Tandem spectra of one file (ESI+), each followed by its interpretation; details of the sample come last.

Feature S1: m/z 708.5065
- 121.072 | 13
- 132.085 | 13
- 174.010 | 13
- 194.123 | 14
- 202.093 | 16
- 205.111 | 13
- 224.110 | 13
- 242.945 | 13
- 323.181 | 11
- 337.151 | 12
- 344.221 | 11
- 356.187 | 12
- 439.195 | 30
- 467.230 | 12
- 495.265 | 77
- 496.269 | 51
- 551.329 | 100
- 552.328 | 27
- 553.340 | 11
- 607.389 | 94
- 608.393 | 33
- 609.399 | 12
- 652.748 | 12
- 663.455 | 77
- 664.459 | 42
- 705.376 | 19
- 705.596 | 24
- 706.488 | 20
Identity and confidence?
No confident match or formula. Retention time: 663 s.

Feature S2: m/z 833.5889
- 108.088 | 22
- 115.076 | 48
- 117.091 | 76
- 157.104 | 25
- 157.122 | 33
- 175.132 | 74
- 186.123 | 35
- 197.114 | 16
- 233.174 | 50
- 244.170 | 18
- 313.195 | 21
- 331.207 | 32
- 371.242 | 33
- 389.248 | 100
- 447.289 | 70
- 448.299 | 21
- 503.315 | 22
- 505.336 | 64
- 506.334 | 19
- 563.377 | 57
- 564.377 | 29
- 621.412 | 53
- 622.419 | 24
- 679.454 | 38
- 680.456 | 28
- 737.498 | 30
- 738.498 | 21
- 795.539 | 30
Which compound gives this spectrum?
No annotation. Retention time: 608 s.

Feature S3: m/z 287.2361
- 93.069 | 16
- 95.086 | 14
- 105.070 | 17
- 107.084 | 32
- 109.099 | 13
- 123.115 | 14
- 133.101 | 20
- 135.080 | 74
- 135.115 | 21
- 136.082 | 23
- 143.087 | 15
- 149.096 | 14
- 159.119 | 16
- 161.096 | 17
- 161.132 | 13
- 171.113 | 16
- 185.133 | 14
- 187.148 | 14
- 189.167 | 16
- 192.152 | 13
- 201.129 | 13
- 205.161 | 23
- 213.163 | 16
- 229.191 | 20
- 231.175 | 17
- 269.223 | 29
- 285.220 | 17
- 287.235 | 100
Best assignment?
Ion formula C20H31O+; adduct and structure open. Estimated probability 0.99. Retention time: 510 s.
Fragment ions: 93.069: C7H9+; 95.086: C7H11+; 105.070: C8H9+; 107.084: C8H11+; 133.101: C10H13+; 135.080: C9H11O+; 143.087: C11H11+; 149.096: C10H13O+; 161.096: C11H13O+; 161.132: C12H17+; 185.133: C14H17+; 187.148: C14H19+; 201.129: C14H17O+ (C6H14 lost); 205.161: C14H21O+ (C6H10 lost); 213.163: C16H21+ (C4H10O lost); 231.175: C16H23O+ (C4H8 lost); 287.235: C20H31O+ (precursor)
Possible structures for C20H32O2 [M+H-H2O]+ (probability): 0.15 Agatholal, C=C1CCC2C(C)(C=O)CCCC2(C)C1CCC(C)=CCO; 0.85 not listed

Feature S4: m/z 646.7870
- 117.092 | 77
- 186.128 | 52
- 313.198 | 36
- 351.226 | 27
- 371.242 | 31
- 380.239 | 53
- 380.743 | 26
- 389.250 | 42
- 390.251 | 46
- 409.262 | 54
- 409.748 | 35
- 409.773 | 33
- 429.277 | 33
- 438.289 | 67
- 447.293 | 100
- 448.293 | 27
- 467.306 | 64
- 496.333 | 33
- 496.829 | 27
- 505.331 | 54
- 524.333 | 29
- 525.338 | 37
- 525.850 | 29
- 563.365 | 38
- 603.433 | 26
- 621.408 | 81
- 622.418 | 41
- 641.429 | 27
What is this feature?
Not annotated. Retention time: 684 s.

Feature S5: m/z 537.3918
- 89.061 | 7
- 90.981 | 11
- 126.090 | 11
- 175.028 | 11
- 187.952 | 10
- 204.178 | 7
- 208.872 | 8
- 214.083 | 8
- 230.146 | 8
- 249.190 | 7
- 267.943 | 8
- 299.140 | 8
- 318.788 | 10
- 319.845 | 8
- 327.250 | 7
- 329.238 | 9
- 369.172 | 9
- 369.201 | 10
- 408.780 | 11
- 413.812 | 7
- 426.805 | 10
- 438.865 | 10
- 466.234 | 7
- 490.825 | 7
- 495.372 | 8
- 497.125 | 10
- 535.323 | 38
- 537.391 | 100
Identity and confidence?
Not annotated. Retention time: 663 s.

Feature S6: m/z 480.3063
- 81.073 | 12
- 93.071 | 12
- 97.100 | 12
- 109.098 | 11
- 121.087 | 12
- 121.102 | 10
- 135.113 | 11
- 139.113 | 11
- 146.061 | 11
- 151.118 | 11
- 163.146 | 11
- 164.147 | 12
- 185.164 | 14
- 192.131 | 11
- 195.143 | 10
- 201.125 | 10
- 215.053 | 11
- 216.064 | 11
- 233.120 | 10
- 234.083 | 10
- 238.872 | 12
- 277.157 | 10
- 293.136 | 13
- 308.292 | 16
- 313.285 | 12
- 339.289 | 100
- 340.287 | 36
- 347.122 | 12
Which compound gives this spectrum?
Lipid: LPE 18:1 (C23H46NO7P, [M+H]+). Retention time: 398 s.
Fragment ions: 93.071: C7H9+; 97.100: C7H13+; 121.087: C5H13O3+; 121.102: C9H13+; 139.113: C9H15O+; 146.061: C9H8NO+; 277.157: C13H26O4P+; 308.292: C20H38NO+; 339.289: C21H39O3+; 340.287: C20H38NO3+

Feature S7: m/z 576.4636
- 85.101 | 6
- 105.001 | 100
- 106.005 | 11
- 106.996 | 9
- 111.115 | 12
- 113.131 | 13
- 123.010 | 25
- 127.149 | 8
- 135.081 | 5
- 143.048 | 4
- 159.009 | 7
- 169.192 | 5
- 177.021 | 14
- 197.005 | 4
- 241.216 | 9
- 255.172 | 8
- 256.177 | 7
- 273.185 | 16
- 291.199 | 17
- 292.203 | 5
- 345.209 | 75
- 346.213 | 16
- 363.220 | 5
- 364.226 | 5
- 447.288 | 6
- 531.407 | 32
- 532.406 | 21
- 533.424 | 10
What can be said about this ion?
Ion formula C32H66NO5S+; adduct and structure open. Likely class: Carboxylic acids and derivatives. Estimated probability 0.98. Retention time: 619 s.
Fragment ions: 85.101: C6H13+; 105.001: C3H5O2S+; 113.131: C8H17+; 123.010: C3H7O3S+; 127.149: C9H19+; 135.081: C9H11O+; 143.048: C10H7O+; 177.021: C6H9O4S+; 241.216: C15H29O2+; 255.172: C18H23O+; 273.185: C18H25O2+; 291.199: C15H31O3S+; 363.220: C18H35O5S+; 531.407: C30H59O5S+ (C2H7N lost); 532.406: C29H58NO5S+ (C3H8 lost); 533.424: C30H61O5S+ (C2H5N lost)

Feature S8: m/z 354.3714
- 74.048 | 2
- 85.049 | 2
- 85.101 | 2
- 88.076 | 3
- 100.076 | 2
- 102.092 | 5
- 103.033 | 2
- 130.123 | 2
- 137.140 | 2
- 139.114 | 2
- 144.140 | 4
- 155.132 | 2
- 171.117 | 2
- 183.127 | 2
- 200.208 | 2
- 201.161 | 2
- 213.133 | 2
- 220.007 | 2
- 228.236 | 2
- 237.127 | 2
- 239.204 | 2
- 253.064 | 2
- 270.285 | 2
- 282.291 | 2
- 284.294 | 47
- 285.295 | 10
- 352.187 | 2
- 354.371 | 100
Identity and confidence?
C23H48NO+; most likely C23H47NO as [M+H]+. No structure assigned. Estimated probability 0.90. Retention time: 590 s.
Fragment ions: 88.076: C4H10NO+; 102.092: C5H12NO+; 144.140: C8H18NO+; 284.294: C18H38NO+ (C5H10 lost); 354.371: C23H48NO+ (precursor)
Possible structures for C23H47NO [M+H]+ (probability): 0.12 amylamine-C18:0, CCCCCCCCCCCCCCCCCC(=O)NCCCCC; 0.10 N-(3-methylbutyl)octadecanamide, CCCCCCCCCCCCCCCCCC(=O)NCCC(C)C; 0.78 not listed

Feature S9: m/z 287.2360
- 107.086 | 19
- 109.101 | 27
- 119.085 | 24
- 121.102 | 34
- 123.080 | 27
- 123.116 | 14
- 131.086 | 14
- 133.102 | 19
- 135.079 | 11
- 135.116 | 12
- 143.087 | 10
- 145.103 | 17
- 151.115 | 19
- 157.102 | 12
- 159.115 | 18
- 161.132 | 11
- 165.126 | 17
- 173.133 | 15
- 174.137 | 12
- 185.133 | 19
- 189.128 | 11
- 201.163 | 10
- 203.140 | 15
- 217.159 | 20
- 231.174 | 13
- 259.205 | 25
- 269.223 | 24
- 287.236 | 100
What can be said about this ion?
Ion formula C20H31O+; adduct and structure open. Estimated probability 0.99. Retention time: 500 s.
Fragment ions: 107.086: C8H11+; 109.101: C8H13+; 119.085: C9H11+; 121.102: C9H13+; 123.080: C8H11O+; 123.116: C9H15+; 131.086: C10H11+; 133.102: C10H13+; 135.079: C9H11O+; 135.116: C10H15+; 143.087: C11H11+; 145.103: C11H13+; 157.102: C12H13+; 161.132: C12H17+; 165.126: C11H17O+; 173.133: C13H17+; 185.133: C14H17+; 189.128: C13H17O+ (C7H14 lost); 201.163: C15H21+ (C5H10O lost); 217.159: C15H21O+ (C5H10 lost); 231.174: C16H23O+ (C4H8 lost); 259.205: C18H27O+ (C2H4 lost); 287.236: C20H31O+ (precursor)

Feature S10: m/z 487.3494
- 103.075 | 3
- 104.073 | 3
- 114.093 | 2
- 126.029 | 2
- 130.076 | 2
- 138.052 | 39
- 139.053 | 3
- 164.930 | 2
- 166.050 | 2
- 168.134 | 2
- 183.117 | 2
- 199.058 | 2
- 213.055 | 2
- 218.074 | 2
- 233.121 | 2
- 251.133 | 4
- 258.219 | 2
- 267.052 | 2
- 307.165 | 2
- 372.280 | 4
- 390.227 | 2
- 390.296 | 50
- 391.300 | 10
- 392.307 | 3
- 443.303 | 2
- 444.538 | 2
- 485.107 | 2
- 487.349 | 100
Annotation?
Unknown. Retention time: 473 s.

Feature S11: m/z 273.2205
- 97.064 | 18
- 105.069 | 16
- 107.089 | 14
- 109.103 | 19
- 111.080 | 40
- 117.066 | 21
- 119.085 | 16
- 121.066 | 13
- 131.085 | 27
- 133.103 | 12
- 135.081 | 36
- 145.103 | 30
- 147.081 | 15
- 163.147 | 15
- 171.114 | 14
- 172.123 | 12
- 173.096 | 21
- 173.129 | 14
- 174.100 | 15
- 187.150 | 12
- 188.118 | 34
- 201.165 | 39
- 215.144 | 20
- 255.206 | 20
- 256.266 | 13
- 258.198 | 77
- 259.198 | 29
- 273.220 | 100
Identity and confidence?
Ion formula C19H29O+; adduct and structure open. Estimated probability 0.94. Retention time: 492 s.
Fragment ions: 97.064: C6H9O+; 105.069: C8H9+; 109.103: C8H13+; 111.080: C7H11O+; 119.085: C9H11+; 121.066: C8H9O+; 131.085: C10H11+; 133.103: C10H13+; 135.081: C9H11O+; 145.103: C11H13+; 147.081: C10H11O+; 163.147: C12H19+; 173.096: C12H13O+; 187.150: C14H19+ (C5H10O lost); 201.165: C15H21+ (C4H8O lost); 215.144: C15H19O+ (C4H10 lost); 273.220: C19H29O+ (precursor)
Possible structures for C19H28O [M+H]+ (probability): 0.07 CC1=CCC2C3CCC4CC(=O)CC4(C)C3CCC12C; 0.04 5a-Androst-3-en-17-one, CC12CCC3C(CCC4C=CCCC43C)C1CCC2=O; 0.89 not listed

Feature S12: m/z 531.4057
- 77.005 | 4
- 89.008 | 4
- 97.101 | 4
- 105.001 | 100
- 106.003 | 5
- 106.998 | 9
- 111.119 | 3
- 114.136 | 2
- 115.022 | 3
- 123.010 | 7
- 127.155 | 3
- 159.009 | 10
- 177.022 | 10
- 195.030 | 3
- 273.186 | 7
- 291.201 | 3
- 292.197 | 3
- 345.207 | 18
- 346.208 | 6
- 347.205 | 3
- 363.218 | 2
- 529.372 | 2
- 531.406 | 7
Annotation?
Level 3: C30H58O5S | [M+H]+ | CCCCCCCCCCCCOC(=O)CCSCCC(=O)OCCCCCCC(O)CCCCC or isomer Branching and double-bond position are not determined by this spectrum. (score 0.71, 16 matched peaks) Possibly an in-source product of S7. Retention time: 619 s.
Fragment ions: 77.005: C2H5OS+; 97.101: C7H13+; 105.001: C3H5O2S+; 111.119: C8H15+; 123.010: C3H7O3S+; 177.022: C6H9O4S+; 291.201: C15H31O3S+; 345.207: C18H33O4S+; 363.218: C18H35O5S+; 531.406: C30H59O5S+ (precursor)

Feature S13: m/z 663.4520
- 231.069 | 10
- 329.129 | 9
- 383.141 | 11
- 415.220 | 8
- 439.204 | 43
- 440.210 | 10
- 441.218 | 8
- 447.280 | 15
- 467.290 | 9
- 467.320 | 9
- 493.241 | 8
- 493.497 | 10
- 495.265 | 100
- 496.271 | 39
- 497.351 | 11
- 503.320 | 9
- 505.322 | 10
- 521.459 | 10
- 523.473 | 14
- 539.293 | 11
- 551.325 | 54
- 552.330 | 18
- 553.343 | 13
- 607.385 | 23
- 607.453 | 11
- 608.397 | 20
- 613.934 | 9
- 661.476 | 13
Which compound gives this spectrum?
Formula C42H63O4P, ion [M+H]+. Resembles Tris(2,4-di-tert-butylphenyl)phosphate (O(c1ccc(C(C)(C)C)cc1C(C)(C)C)P(=O)(Oc1ccc(C(C)(C)C)cc1C(C)(C)C)Oc1ccc(C(C)(C)C)cc1C(C)(C)C) but not peak for peak; possibly an isomer. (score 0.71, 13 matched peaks). Retention time: 687 s.
Fragment ions: 383.141: C22H24O4P+; 439.204: C26H32O4P+; 495.265: C30H40O4P+; 551.325: C34H48O4P+

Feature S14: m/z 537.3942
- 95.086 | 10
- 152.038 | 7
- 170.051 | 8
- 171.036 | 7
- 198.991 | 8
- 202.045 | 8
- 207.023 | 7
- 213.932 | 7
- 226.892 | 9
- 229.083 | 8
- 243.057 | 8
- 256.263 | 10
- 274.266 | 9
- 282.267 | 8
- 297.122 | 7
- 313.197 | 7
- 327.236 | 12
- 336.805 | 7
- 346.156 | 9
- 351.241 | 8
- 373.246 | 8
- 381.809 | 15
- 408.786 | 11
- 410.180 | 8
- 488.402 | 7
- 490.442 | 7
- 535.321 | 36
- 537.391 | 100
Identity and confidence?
Unknown. Retention time: 661 s.

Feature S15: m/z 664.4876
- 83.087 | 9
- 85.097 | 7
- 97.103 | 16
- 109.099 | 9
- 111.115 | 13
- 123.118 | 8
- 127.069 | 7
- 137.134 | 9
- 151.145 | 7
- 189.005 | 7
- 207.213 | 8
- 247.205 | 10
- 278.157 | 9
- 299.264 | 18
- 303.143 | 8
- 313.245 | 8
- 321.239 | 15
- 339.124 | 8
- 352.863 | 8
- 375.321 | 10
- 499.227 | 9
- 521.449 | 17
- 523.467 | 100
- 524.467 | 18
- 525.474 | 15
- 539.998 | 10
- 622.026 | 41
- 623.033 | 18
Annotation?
phosphatidylethanolamine; PE 30:0; C35H70NO8P; [M+H]+. Retention time: 560 s.
Fragment ions: 83.087: C6H11+; 97.103: C7H13+; 109.099: C8H13+; 123.118: C9H15+; 137.134: C10H17+; 207.213: C15H27+; 247.205: C17H27O+

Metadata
Source given for the study: environmental samples
MS platform: maXis
Preparation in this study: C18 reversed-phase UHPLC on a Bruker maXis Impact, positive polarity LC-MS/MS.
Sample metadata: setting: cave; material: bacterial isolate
Study: Cave Bacteria Metabolic Profiling
